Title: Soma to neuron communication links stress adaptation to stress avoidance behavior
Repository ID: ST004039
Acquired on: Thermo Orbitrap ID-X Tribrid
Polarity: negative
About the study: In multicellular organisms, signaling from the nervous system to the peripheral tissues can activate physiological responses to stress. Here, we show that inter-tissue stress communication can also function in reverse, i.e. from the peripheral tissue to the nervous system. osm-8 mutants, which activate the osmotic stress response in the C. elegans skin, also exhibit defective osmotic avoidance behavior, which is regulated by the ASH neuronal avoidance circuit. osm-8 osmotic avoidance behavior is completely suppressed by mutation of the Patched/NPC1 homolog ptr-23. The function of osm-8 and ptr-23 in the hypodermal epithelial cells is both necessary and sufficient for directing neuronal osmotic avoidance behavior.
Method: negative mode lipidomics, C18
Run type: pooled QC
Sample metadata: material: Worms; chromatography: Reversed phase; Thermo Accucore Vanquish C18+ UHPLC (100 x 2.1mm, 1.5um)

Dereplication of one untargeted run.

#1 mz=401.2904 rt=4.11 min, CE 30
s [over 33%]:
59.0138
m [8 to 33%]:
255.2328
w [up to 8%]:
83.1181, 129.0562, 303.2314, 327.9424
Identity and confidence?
Composition C22H41O6-; not identified further. Confidence 0.99.
Annotated peaks: m/z 255.2328 C16H31O2-; m/z 59.0138 C2H3O2-

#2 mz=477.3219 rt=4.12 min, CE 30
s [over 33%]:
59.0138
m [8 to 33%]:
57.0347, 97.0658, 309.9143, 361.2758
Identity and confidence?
Composition C28H45O6-; not identified further. Confidence 0.93.
Annotated peaks: m/z 361.2758 C23H37O3-; m/z 97.0658 C6H9O-; m/z 59.0138 C2H3O2-; m/z 57.0347 C3H5O-

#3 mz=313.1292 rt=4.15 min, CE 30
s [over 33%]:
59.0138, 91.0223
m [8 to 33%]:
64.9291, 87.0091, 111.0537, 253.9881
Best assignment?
Composition C15H21O7-; not identified further. Another ion of the same compound would help confirm this. Confidence 0.93.
Annotated peaks: m/z 87.0091 C3H3O3-; m/z 59.0138 C2H3O2-

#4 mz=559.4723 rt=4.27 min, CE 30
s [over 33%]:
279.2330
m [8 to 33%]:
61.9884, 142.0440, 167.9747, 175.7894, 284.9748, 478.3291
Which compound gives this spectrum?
Composition C36H63O4-; not identified further. Class: Fatty Acyls. Confidence 0.95.
Annotated peaks: m/z 279.2330 C18H31O2-

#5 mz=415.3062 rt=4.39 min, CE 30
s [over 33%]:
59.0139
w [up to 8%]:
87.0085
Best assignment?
Composition C23H43O6-; not identified further. Confidence 0.98.
Annotated peaks: m/z 59.0139 C2H3O2-

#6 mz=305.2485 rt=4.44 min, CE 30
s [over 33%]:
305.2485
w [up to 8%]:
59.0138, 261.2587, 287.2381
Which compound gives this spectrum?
Composition C20H33O2-; not identified further. Class: Fatty Acyls. Possibly formed in the source. Confidence 1.00.
Annotated peaks: m/z 305.2485 precursor; m/z 287.2381 C20H31O-; m/z 261.2587 C19H33-; m/z 59.0138 C2H3O2-

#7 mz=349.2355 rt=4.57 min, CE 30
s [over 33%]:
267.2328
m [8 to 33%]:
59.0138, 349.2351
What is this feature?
Composition C19H34NaO4-; not identified further. Another ion of the same compound would help confirm this. Confidence 0.93.
Annotated peaks: m/z 349.2351 precursor; m/z 267.2328 C17H31O2-; m/z 59.0138 C2H3O2-

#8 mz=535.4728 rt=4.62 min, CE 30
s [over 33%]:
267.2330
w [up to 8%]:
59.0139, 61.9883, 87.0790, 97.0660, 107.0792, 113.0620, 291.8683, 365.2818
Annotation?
Composition C34H63O4-; not identified further. Confidence 0.98.
Annotated peaks: m/z 267.2330 C17H31O2-; m/z 97.0660 C6H9O-; m/z 59.0139 C2H3O2-

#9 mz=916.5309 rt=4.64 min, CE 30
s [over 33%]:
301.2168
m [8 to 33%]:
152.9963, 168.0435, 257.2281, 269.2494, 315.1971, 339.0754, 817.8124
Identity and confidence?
Composition C48H80NNaO12P-; not identified further. Another ion of the same compound would help confirm this. Confidence 0.91.
Annotated peaks: m/z 339.0754 C18H13NO6-•; m/z 315.1971 C20H27O3-; m/z 301.2168 C20H29O2-; m/z 269.2494 C17H33O2-; m/z 257.2281 C19H29-

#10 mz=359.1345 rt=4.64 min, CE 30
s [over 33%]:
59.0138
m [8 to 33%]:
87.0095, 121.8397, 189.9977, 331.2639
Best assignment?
Composition C16H23O9-; not identified further. Confidence 0.91.
Annotated peaks: m/z 87.0095 C3H3O3-; m/z 59.0138 C2H3O2-

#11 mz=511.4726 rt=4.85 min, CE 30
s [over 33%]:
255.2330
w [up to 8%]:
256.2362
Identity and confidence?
Composition C32H63O4-; not identified further. Confidence 0.99.
Annotated peaks: m/z 255.2330 C16H31O2-

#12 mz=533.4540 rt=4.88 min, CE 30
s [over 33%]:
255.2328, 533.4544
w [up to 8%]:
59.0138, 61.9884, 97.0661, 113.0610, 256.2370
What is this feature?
Composition C32H62NaO4-; not identified further. Another ion of the same compound would help confirm this. Confidence 0.96.
Annotated peaks: m/z 533.4544 precursor; m/z 255.2328 C16H31O2-; m/z 59.0138 C2H3O2-

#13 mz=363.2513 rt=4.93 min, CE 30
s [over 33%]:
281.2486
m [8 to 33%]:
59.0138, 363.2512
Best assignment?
Composition C20H36NaO4-; not identified further. Another ion of the same compound would help confirm this. Confidence 0.95.
Annotated peaks: m/z 363.2512 precursor; m/z 281.2486 C18H33O2-; m/z 59.0138 C2H3O2-

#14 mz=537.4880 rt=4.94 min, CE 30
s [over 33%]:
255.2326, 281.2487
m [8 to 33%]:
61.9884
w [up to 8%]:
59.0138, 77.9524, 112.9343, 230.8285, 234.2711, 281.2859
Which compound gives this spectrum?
Composition C34H65O4-; not identified further. Class: Fatty Acyls. Confidence 0.99.
Annotated peaks: m/z 281.2859 C19H37O-; m/z 281.2487 C18H33O2-; m/z 255.2326 C16H31O2-; m/z 59.0138 C2H3O2-

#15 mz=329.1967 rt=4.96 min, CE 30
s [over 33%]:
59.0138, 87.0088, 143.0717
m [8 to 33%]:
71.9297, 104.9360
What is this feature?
Composition C17H29O6-; not identified further. Confidence 0.94.
Annotated peaks: m/z 143.0717 C7H11O3-; m/z 87.0088 C3H3O3-; m/z 59.0138 C2H3O2-

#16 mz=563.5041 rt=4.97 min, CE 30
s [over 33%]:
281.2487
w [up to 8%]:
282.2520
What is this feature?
Composition C36H67O4-; not identified further. Confidence 0.99.
Annotated peaks: m/z 281.2487 C18H33O2-

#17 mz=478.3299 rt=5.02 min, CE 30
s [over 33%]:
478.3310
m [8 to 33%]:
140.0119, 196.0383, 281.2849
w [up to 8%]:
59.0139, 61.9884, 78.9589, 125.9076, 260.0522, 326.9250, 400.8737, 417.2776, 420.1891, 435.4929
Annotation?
Composition C24H49NO6P-; not identified further. Class: Glycerophospholipids. Confidence 0.99.
Annotated peaks: m/z 478.3310 precursor; m/z 417.2776 C22H42O5P-; m/z 281.2849 C19H37O-; m/z 196.0383 C5H11NO5P-; m/z 140.0119 C2H7NO4P-; m/z 78.9589 O3P-; m/z 59.0139 C2H3O2-

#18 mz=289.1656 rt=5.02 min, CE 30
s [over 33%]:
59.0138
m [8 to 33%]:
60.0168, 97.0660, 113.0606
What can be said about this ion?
Composition C14H25O6-; not identified further. Confidence 0.91.
Annotated peaks: m/z 113.0606 C6H9O2-; m/z 97.0660 C6H9O-; m/z 59.0138 C2H3O2-

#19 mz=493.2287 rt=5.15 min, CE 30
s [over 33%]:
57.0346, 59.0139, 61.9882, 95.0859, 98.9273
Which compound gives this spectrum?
Composition C22H37O12-; not identified further. Another ion of the same compound would help confirm this. Confidence 0.91.
Annotated peaks: m/z 95.0859 C7H11-; m/z 59.0139 C2H3O2-; m/z 57.0346 C3H5O-

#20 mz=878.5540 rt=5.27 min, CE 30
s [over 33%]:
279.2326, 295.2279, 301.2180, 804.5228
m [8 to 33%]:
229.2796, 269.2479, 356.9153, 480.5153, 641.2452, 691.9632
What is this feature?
Ion C48H81NO11P-, likely [M+CH3COO]- of C46H78NO9P; structure open. Class: Glycerophospholipids. Confidence 0.92.
Annotated peaks: m/z 480.5153 C32H66NO-; m/z 301.2180 C20H29O2-; m/z 295.2279 C18H31O3-; m/z 279.2326 C18H31O2-; m/z 269.2479 C17H33O2-

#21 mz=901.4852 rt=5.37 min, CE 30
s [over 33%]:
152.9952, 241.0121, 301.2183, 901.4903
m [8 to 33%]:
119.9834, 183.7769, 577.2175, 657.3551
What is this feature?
[M-H]- of PI 20:5_20:5, C49H75O13P (rule-based lipid annotation).
Annotated peaks: m/z 901.4903 precursor; m/z 657.3551 C37H54O8P-; m/z 241.0121 C6H10O8P-; m/z 152.9952 C3H6O5P-

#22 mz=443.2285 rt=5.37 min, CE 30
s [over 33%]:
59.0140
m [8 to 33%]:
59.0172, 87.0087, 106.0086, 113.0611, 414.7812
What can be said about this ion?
Composition C22H35O9-; not identified further. Another ion of the same compound would help confirm this. Confidence 0.96.
Annotated peaks: m/z 113.0611 C6H9O2-; m/z 87.0087 C3H3O3-; m/z 59.0140 C2H3O2-

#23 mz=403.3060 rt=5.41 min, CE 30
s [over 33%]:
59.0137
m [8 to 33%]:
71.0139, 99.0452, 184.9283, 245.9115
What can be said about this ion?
Composition C22H43O6-; not identified further. Confidence 0.98.
Candidates for C22H44O6 [M-H]-, with the chance of each: 2-hexadecoxy-6-(hydroxymethyl)oxane-3,4,5-triol, CCCCCCCCCCCCCCCCOC1OC(CO)C(O)C(O)C1O: 0.18; not listed: 0.82
Annotated peaks: m/z 99.0452 C5H7O2-; m/z 71.0139 C3H3O2-; m/z 59.0137 C2H3O2-

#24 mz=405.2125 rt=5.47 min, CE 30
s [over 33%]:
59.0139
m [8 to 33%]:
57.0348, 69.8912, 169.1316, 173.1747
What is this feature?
Composition C19H33O9-; not identified further. Confidence 0.90.
Annotated peaks: m/z 59.0139 C2H3O2-; m/z 57.0348 C3H5O-

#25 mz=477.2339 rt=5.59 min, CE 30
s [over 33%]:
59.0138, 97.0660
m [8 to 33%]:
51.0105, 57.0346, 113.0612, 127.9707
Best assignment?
Tentative composition C22H37O11-. Confidence 0.68.
Annotated peaks: m/z 113.0612 C6H9O2-; m/z 97.0660 C6H9O-; m/z 59.0138 C2H3O2-; m/z 57.0346 C3H5O-
